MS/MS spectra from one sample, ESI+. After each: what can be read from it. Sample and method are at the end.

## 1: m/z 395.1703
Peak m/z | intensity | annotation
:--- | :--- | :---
202.078 | 100 | 
395.169 | 92 | C20H27O8+ (precursor)
377.160 | 39 | C20H25O7+
331.154 | 29 | C19H23O5+
359.148 | 25 | C20H23O6+
377.123 | 22 | 
203.084 | 19 | 
349.163 | 18 | 
313.144 | 16 | C19H21O4+
285.111 | 14 | C17H17O4+
349.128 | 14 | C18H21O7+
271.133 | 13 | C17H19O3+
289.143 | 12 | C17H21O4+
303.159 | 12 | C18H23O4+
215.107 | 12 | C14H15O2+
317.139 | 12 | C18H21O5+
243.138 | 11 | C16H19O2+
189.091 | 11 | C12H13O2+
303.122 | 11 | C17H19O5+
331.117 | 11 | C18H19O6+
335.112 | 11 | C17H19O7+
285.149 | 11 | C18H21O3+
299.128 | 11 | C18H19O4+
173.096 | 11 | C12H13O+
229.122 | 10 | C15H17O2+
243.102 | 10 | C15H15O3+
257.118 | 9 | C16H17O3+
359.113 | 9 | 
289.106 | 9 | C16H17O5+
161.096 | 9 | C11H13O+
123.080 | 9 | 
335.150 | 8 | C18H23O6+
151.075 | 8 | C9H11O2+
187.076 | 8 | C12H11O2+
253.122 | 8 | C17H17O2+
147.081 | 8 | C10H11O+
What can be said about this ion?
C20H27O8+; most likely C20H26O8 as [M+H]+. No structure assigned. tR 5.1 min.

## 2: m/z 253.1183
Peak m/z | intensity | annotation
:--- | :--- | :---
253.118 | 100 | C12H17N2O4+ (precursor)
221.092 | 11 | C11H13N2O3+
161.071 | 10 | C9H9N2O+
193.097 | 5 | C10H13N2O2+
202.078 | 5 | 
194.105 | 4 | C10H14N2O2+•
189.066 | 3 | C10H9N2O2+
235.133 | 1 | 
193.086 | 1 | C11H13O3+
147.055 | 1 | C8H7N2O+
203.084 | 1 | 
207.102 | 1 | 
189.127 | 1 | 
235.096 | 1 | 
175.075 | 1 | C11H11O2+
193.122 | 1 | 
202.144 | 1 | 
175.112 | 1 | 
109.065 | 1 | C7H9O+
Best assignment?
C12H17N2O4+; most likely C12H16N2O4 as [M+H]+. No structure assigned. tR 5.2 min.
Structure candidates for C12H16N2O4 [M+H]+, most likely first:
  methyl 3-[5-(3-methoxy-3-oxopropyl)pyrazin-2-yl]propanoate, COC(=O)CCc1cnc(CCC(=O)OC)cn1 0.11
  other 0.89

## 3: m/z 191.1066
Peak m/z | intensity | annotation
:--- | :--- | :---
191.107 | 100 | C12H15O2+ (precursor)
173.096 | 23 | C12H13O+
145.101 | 20 | C11H13+
131.086 | 12 | C10H11+
163.112 | 11 | C11H15O+
163.075 | 10 | C10H11O2+
155.086 | 9 | C12H11+
149.096 | 8 | C10H13O+
173.060 | 7 | 
119.085 | 6 | C9H11+
135.080 | 6 | C9H11O+
117.070 | 6 | C9H9+
121.065 | 5 | C8H9O+
145.065 | 5 | C10H9O+
107.085 | 5 | C8H11+
149.059 | 4 | C9H9O2+
173.132 | 4 | 
95.049 | 4 | C6H7O+
147.081 | 4 | C10H11O+
133.101 | 4 | C10H13+
121.101 | 4 | 
115.099 | 4 | 
105.070 | 4 | C8H9+
147.117 | 4 | C11H15+
135.117 | 3 | C10H15+
93.070 | 3 | C7H9+
91.054 | 3 | C7H7+
107.049 | 2 | C7H7O+
131.049 | 2 | C9H7O+
129.070 | 2 | C10H9+
149.133 | 2 | 
109.065 | 2 | C7H9O+
72.044 | 2 | 
79.054 | 2 | C6H7+
81.070 | 1 | C6H9+
86.060 | 1 | 
Which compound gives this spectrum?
The ion is C12H15O2+. tR 5.2 min.

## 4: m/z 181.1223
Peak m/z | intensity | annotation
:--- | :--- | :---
181.122 | 100 | C11H17O2+ (precursor)
121.101 | 84 | 
153.091 | 76 | C9H13O2+
125.096 | 62 | C8H13O+
163.112 | 57 | C11H15O+
107.086 | 48 | C8H11+
135.081 | 40 | C9H11O+
93.070 | 33 | C7H9+
123.080 | 32 | 
163.076 | 22 | 
135.117 | 21 | C10H15+
121.065 | 21 | C8H9O+
119.086 | 17 | C9H11+
145.101 | 16 | C11H13+
55.018 | 15 | C3H3O+
79.054 | 14 | C6H7+
139.112 | 14 | C9H15O+
139.075 | 13 | C8H11O2+
105.070 | 12 | C8H9+
117.070 | 11 | C9H9+
81.070 | 9 | C6H9+
111.044 | 9 | C6H7O2+
43.018 | 8 | C2H3O+
91.054 | 7 | C7H7+
95.086 | 7 | C7H11+
83.049 | 7 | C5H7O+
97.065 | 7 | C6H9O+
125.060 | 6 | C7H9O2+
111.080 | 6 | C7H11O+
99.044 | 6 | C5H7O2+
107.049 | 5 | C7H7O+
166.078 | 5 | 
85.028 | 4 | C4H5O2+
71.049 | 4 | C4H7O+
109.101 | 4 | C8H13+
109.065 | 4 | C7H9O+
Best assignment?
The ion is C11H17O2+. tR 5.2 min.

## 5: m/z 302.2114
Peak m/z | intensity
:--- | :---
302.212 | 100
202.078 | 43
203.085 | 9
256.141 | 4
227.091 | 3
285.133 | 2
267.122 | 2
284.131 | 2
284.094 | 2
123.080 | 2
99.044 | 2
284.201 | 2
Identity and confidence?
Not annotated. tR 5.2 min.

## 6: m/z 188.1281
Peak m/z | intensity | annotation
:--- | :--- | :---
170.118 | 100 | C9H16NO2+
128.143 | 43 | 
188.128 | 35 | C9H18NO3+ (precursor)
125.096 | 16 | C8H13O+
142.123 | 13 | C8H16NO+
153.091 | 12 | C9H13O2+
135.080 | 11 | C9H11O+
97.101 | 10 | C7H13+
107.085 | 9 | C8H11+
174.112 | 8 | C8H16NO3+
156.102 | 8 | C8H14NO2+
71.086 | 7 | C5H11+
43.018 | 7 | C2H3O+
114.091 | 7 | C6H12NO+
88.112 | 5 | C5H14N+
69.070 | 5 | C5H9+
152.107 | 5 | C9H14NO+
160.120 | 4 | 
Best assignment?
C9H18NO3+; most likely C9H17NO3 as [M+H]+. No structure assigned. tR 5.2 min.
Structure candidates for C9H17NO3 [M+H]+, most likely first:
  9-amino-9-oxononanoic acid, NC(=O)CCCCCCCC(=O)O 0.31
  8-amino-7-oxononanoic acid, CC(N)C(=O)CCCCCC(=O)O 0.07
  8-amino-2-methyl-8-oxooctanoic acid, CC(CCCCCC(N)=O)C(=O)O 0.05
  other 0.57

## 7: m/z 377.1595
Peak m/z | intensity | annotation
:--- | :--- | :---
377.159 | 100 | C20H25O7+ (precursor)
202.078 | 54 | 
359.150 | 31 | C20H23O6+
331.153 | 23 | C19H23O5+
313.143 | 19 | C19H21O4+
271.133 | 12 | C17H19O3+
317.137 | 10 | 
285.148 | 10 | C18H21O3+
203.084 | 10 | 
341.139 | 9 | C20H21O5+
359.186 | 9 | 
243.138 | 8 | C16H19O2+
331.116 | 8 | 
299.127 | 8 | 
267.139 | 7 | C18H19O2+
295.133 | 6 | C19H19O3+
313.107 | 6 | C18H17O5+
303.159 | 6 | C18H23O4+
202.144 | 6 | 
285.113 | 6 | C17H17O4+
359.113 | 5 | 
257.117 | 5 | C16H17O3+
253.123 | 5 | C17H17O2+
289.144 | 5 | C17H21O4+
345.134 | 5 | C19H21O6+
83.049 | 5 | C5H7O+
211.112 | 5 | C15H15O+
315.159 | 5 | C19H23O4+
243.102 | 4 | C15H15O3+
271.097 | 4 | C16H15O4+
257.155 | 4 | 
269.154 | 4 | C18H21O2+
229.122 | 4 | C15H17O2+
215.106 | 4 | C14H15O2+
241.123 | 4 | C16H17O2+
227.143 | 4 | C16H19O+
Which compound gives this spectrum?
The ion is C20H25O7+. tR 5.2 min.

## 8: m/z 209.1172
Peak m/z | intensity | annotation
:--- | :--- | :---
209.117 | 100 | C12H17O3+ (precursor)
191.107 | 41 | C12H15O2+
202.078 | 29 | 
163.112 | 26 | C11H15O+
149.096 | 20 | C10H13O+
145.101 | 18 | C11H13+
191.143 | 12 | 
121.101 | 10 | 
149.060 | 10 | C9H9O2+
135.080 | 9 | C9H11O+
173.096 | 8 | C12H13O+
121.065 | 7 | C8H9O+
107.086 | 7 | C8H11+
91.054 | 7 | C7H7+
131.086 | 6 | C10H11+
167.107 | 6 | C10H15O2+
135.117 | 6 | C10H15+
163.075 | 6 | C10H11O2+
191.071 | 6 | 
109.065 | 6 | C7H9O+
203.084 | 5 | 
71.049 | 5 | C4H7O+
93.070 | 5 | C7H9+
135.044 | 5 | C8H7O2+
181.101 | 5 | 
177.055 | 5 | 
181.086 | 5 | C10H13O3+
167.070 | 4 | C9H11O3+
83.049 | 4 | C5H7O+
123.081 | 4 | 
194.110 | 4 | 
151.076 | 4 | C9H11O2+
105.070 | 4 | C8H9+
147.117 | 3 | C11H15+
153.091 | 3 | C9H13O2+
177.091 | 3 | C11H13O2+
Best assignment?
The ion is C12H17O3+. tR 5.1 min.

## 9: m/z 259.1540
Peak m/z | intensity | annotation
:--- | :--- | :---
125.096 | 100 | C8H13O+
259.154 | 88 | C13H23O5+ (precursor)
97.101 | 52 | C7H13+
189.112 | 52 | C9H17O4+
203.128 | 44 | C10H19O4+
202.078 | 33 | 
107.085 | 18 | C8H11+
135.080 | 16 | C9H11O+
83.086 | 15 | C6H11+
153.091 | 14 | C9H13O2+
171.102 | 11 | C9H15O3+
213.127 | 8 | 
55.054 | 7 | C4H7+
203.084 | 7 | 
213.091 | 7 | 
241.121 | 7 | 
57.033 | 7 | C3H5O+
67.054 | 7 | C5H7+
157.122 | 7 | C9H17O2+
127.075 | 6 | C7H11O2+
69.033 | 6 | C4H5O+
217.122 | 5 | 
81.070 | 5 | C6H9+
199.112 | 5 | 
93.070 | 5 | C7H9+
171.116 | 5 | 
157.101 | 4 | C12H13+
109.101 | 4 | C8H13+
231.102 | 4 | 
Identity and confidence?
The ion is C13H23O5+. tR 5.2 min.

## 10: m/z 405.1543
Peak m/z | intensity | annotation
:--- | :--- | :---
405.154 | 100 | C21H25O8+ (precursor)
202.078 | 57 | 
387.145 | 23 | C21H23O7+
387.263 | 16 | 
359.148 | 16 | C20H23O6+
387.181 | 15 | 
203.086 | 11 | 
313.143 | 11 | C19H21O4+
341.139 | 11 | C20H21O5+
359.184 | 11 | 
369.134 | 9 | C21H21O6+
299.128 | 8 | C18H19O4+
327.121 | 8 | 
345.132 | 8 | C19H21O6+
369.170 | 7 | 
341.175 | 7 | 
267.138 | 6 | C18H19O2+
295.134 | 6 | 
211.112 | 6 | C15H15O+
345.170 | 5 | 
323.128 | 5 | C20H19O4+
285.149 | 5 | C18H21O3+
215.107 | 5 | C14H15O2+
373.131 | 5 | 
281.117 | 5 | C18H17O3+
281.154 | 4 | C19H21O2+
229.122 | 4 | C15H17O2+
253.123 | 4 | C17H17O2+
327.160 | 4 | 
269.118 | 4 | C17H17O3+
331.154 | 4 | C19H23O5+
241.122 | 4 | C16H17O2+
83.049 | 4 | C5H7O+
271.096 | 4 | C16H15O4+
157.101 | 4 | C12H13+
239.106 | 4 | C16H15O2+
What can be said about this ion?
The ion is C21H25O8+. tR 5.2 min.

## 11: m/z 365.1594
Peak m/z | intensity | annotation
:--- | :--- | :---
365.160 | 100 | C19H25O7+ (precursor)
202.078 | 60 | 
347.148 | 41 | C19H23O6+
319.153 | 27 | C18H23O5+
301.143 | 24 | C18H21O4+
329.138 | 20 | C19H21O5+
259.133 | 16 | C16H19O3+
273.149 | 16 | C17H21O3+
241.122 | 15 | C16H17O2+
287.127 | 13 | C17H19O4+
203.084 | 13 | 
347.111 | 12 | 
305.136 | 11 | 
231.102 | 9 | C14H15O3+
283.132 | 9 | C18H19O3+
273.111 | 9 | 
255.138 | 9 | C17H19O2+
245.117 | 9 | C15H17O3+
347.187 | 9 | 
229.123 | 8 | C15H17O2+
217.122 | 8 | C14H17O2+
215.106 | 8 | C14H15O2+
269.118 | 8 | C17H17O3+
319.115 | 8 | 
231.138 | 8 | C15H19O2+
329.175 | 7 | 
227.143 | 7 | C16H19O+
187.112 | 7 | C13H15O+
259.096 | 7 | C15H15O4+
199.112 | 7 | C14H15O+
213.127 | 7 | C15H17O+
173.096 | 7 | C12H13O+
227.107 | 7 | C15H15O2+
189.091 | 7 | C12H13O2+
185.096 | 7 | C13H13O+
291.122 | 7 | C16H19O5+
Identity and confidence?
C19H25O7+; most likely C19H24O7 as [M+H]+. No structure assigned. tR 5.2 min.

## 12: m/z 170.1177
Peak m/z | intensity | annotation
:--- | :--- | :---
170.118 | 100 | C9H16NO2+ (precursor)
125.096 | 60 | C8H13O+
97.101 | 52 | C7H13+
107.086 | 49 | C8H11+
142.123 | 37 | C8H16NO+
83.086 | 34 | C6H11+
135.081 | 31 | C9H11O+
124.112 | 24 | C8H14N+
153.091 | 22 | C9H13O2+
55.054 | 12 | C4H7+
79.054 | 11 | C6H7+
93.070 | 10 | C7H9+
67.054 | 10 | C5H7+
152.107 | 10 | C9H14NO+
109.101 | 7 | C8H13+
86.060 | 6 | C4H8NO+
100.112 | 6 | C6H14N+
81.070 | 6 | C6H9+
57.070 | 4 | C4H9+
69.033 | 4 | C4H5O+
100.076 | 4 | C5H10NO+
111.080 | 2 | C7H11O+
Best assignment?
The ion is C9H16NO2+. May be an in-source fragment. May be an in-source fragment of scan 6. tR 5.2 min.

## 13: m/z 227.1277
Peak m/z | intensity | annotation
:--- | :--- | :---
191.107 | 100 | C12H15O2+
227.128 | 75 | C12H19O4+ (precursor)
173.096 | 31 | C12H13O+
209.117 | 24 | C12H17O3+
202.078 | 21 | 
155.086 | 14 | C12H11+
145.101 | 11 | C11H13+
125.096 | 9 | C8H13O+
163.112 | 9 | C11H15O+
181.122 | 9 | C11H17O2+
107.049 | 8 | C7H7O+
97.101 | 6 | C7H13+
189.112 | 6 | C9H17O4+
121.101 | 6 | 
123.080 | 6 | 
169.086 | 5 | C9H13O3+
149.096 | 5 | C10H13O+
131.085 | 4 | C10H11+
107.085 | 4 | C8H11+
199.112 | 4 | 
What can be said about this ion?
C12H19O4+; most likely C12H18O4 as [M+H]+. No structure assigned. tR 5.2 min.

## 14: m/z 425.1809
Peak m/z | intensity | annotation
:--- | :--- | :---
202.078 | 100 | 
425.179 | 22 | C21H29O9+ (precursor)
203.085 | 20 | 
407.168 | 17 | 
407.137 | 14 | 
389.160 | 13 | C21H25O7+
361.166 | 9 | 
361.128 | 9 | C19H21O7+
371.149 | 8 | C21H23O6+
329.139 | 8 | C19H21O5+
287.128 | 7 | C17H19O4+
379.140 | 7 | 
343.155 | 7 | C20H23O5+
389.124 | 6 | 
311.129 | 6 | C19H19O4+
315.122 | 6 | C18H19O5+
301.144 | 5 | C18H21O4+
255.138 | 5 | C17H19O2+
273.113 | 5 | C16H17O4+
215.107 | 5 | C14H15O2+
139.075 | 5 | C8H11O2+
319.117 | 5 | 
95.049 | 5 | C6H7O+
179.071 | 5 | C10H11O3+
319.154 | 5 | C18H23O5+
231.101 | 5 | C14H15O3+
329.102 | 4 | C18H17O6+
261.113 | 4 | C15H17O4+
291.122 | 4 | C16H19O5+
173.096 | 4 | C12H13O+
109.065 | 4 | C7H9O+
347.112 | 4 | C18H19O7+
347.149 | 4 | C19H23O6+
225.127 | 4 | C16H17O+
375.145 | 4 | C20H23O7+
Which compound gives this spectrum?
C21H29O9+; most likely C21H28O9 as [M+H]+. No structure assigned. tR 5.1 min.

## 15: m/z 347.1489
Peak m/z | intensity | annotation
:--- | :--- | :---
347.149 | 100 | C19H23O6+ (precursor)
202.078 | 46 | 
301.143 | 29 | C18H21O4+
329.137 | 28 | C19H21O5+
283.133 | 17 | C18H19O3+
255.138 | 14 | C17H19O2+
287.127 | 12 | C17H19O4+
241.123 | 12 | C16H17O2+
329.174 | 11 | 
301.107 | 10 | C17H17O5+
273.148 | 9 | C17H21O3+
329.099 | 9 | 
311.128 | 8 | C19H19O4+
259.133 | 8 | C16H19O3+
203.083 | 8 | 
269.118 | 7 | C17H17O3+
273.112 | 7 | C16H17O4+
173.096 | 7 | C12H13O+
227.107 | 7 | C15H15O2+
213.128 | 7 | C15H17O+
231.102 | 7 | C14H15O3+
213.091 | 6 | C14H13O2+
195.117 | 6 | C15H15+
285.148 | 6 | C18H21O3+
227.143 | 6 | C16H19O+
187.112 | 6 | C13H15O+
255.102 | 6 | C16H15O3+
185.096 | 6 | C13H13O+
319.154 | 6 | C18H23O5+
245.117 | 5 | C15H17O3+
159.117 | 5 | C12H15+
237.128 | 5 | C17H17O+
199.112 | 5 | C14H15O+
311.164 | 5 | 
257.154 | 5 | C17H21O2+
239.143 | 5 | C17H19O+
Best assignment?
The ion is C19H23O6+. May be an in-source fragment. tR 5.0 min.

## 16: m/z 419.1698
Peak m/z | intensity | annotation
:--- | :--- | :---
419.170 | 100 | C22H27O8+ (precursor)
202.078 | 74 | 
401.160 | 28 | C22H25O7+
373.165 | 19 | C21H25O6+
203.084 | 16 | 
383.149 | 13 | C22H23O6+
355.155 | 12 | C21H23O5+
373.128 | 12 | C20H21O7+
401.124 | 12 | 
327.159 | 10 | C20H23O4+
327.122 | 10 | C19H19O5+
401.197 | 10 | 
341.138 | 9 | C20H21O5+
337.144 | 9 | C21H21O4+
295.133 | 8 | C19H19O3+
359.150 | 8 | C20H23O6+
313.144 | 7 | C19H21O4+
269.117 | 7 | C17H17O3+
355.118 | 7 | C20H19O6+
383.186 | 7 | 
309.149 | 7 | C20H21O3+
313.107 | 6 | C18H17O5+
299.129 | 6 | C18H19O4+
357.169 | 6 | C21H25O5+
345.133 | 6 | C19H21O6+
109.065 | 5 | C7H9O+
229.122 | 5 | C15H17O2+
173.096 | 5 | C12H13O+
253.122 | 5 | C17H17O2+
281.154 | 5 | C19H21O2+
177.091 | 5 | C11H13O2+
225.127 | 5 | C16H17O+
189.092 | 5 | C12H13O2+
83.049 | 5 | C5H7O+
257.117 | 5 | C16H17O3+
163.076 | 5 | C10H11O2+
Which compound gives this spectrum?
C22H27O8+; most likely C22H26O8 as [M+H]+. No structure assigned. tR 5.1 min.

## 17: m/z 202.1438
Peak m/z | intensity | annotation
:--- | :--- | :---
170.118 | 100 | C9H16NO2+
125.096 | 27 | C8H13O+
97.101 | 14 | C7H13+
153.091 | 14 | C9H13O2+
135.081 | 12 | C9H11O+
107.086 | 11 | C8H11+
142.123 | 10 | C8H16NO+
202.144 | 6 | C10H20NO3+ (precursor)
152.107 | 5 | C9H14NO+
83.086 | 5 | C6H11+
Best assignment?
The ion is C10H20NO3+. Class: Fatty Acyls. tR 5.2 min.

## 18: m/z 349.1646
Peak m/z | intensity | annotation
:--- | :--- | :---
349.164 | 100 | C19H25O6+ (precursor)
202.078 | 89 | 
331.153 | 38 | C19H23O5+
331.117 | 27 | 
303.158 | 25 | C18H23O4+
285.148 | 25 | C18H21O3+
303.122 | 23 | C17H19O5+
203.084 | 18 | 
285.112 | 17 | C17H17O4+
313.142 | 14 | C19H21O4+
243.101 | 14 | C15H15O3+
257.154 | 13 | C17H21O2+
243.138 | 13 | C16H19O2+
229.122 | 13 | C15H17O2+
257.117 | 12 | C16H17O3+
289.141 | 12 | 
271.133 | 12 | C17H19O3+
289.105 | 12 | 
275.127 | 11 | C16H19O4+
215.107 | 11 | C14H15O2+
225.127 | 9 | C16H17O+
231.138 | 9 | C15H19O2+
271.096 | 8 | C16H15O4+
259.133 | 8 | C16H19O3+
241.122 | 8 | C16H17O2+
201.091 | 8 | C13H13O2+
157.101 | 8 | C12H13+
171.117 | 8 | C13H15+
239.143 | 8 | C17H19O+
187.112 | 7 | C13H15O+
177.091 | 7 | C11H13O2+
287.128 | 7 | C17H19O4+
229.086 | 7 | C14H13O3+
199.112 | 7 | C14H15O+
203.107 | 7 | C13H15O2+
213.128 | 7 | C15H17O+
What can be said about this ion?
The ion is C19H25O6+. tR 5.1 min.

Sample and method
Listed for the study as a whole: Synechococcus, environmental samples
Mass spectrometer: Orbitrap Exploris 480
Study design: An interlaboratory ring trial of LC-MS/MS on dissolved organic matter (DOM) from seawater mixed with a Synechococcus algal extract at defined proportions. The design compares sample mixes of marine DOM and algal extract, with blanks and QC mixes, to test reproducibility across laboratories.
Material: DOM extract with high algal extract (45 ug)
Method: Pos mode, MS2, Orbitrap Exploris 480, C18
Title: DOM Interlab Ring Trial LCMS - Lab 26
MassIVE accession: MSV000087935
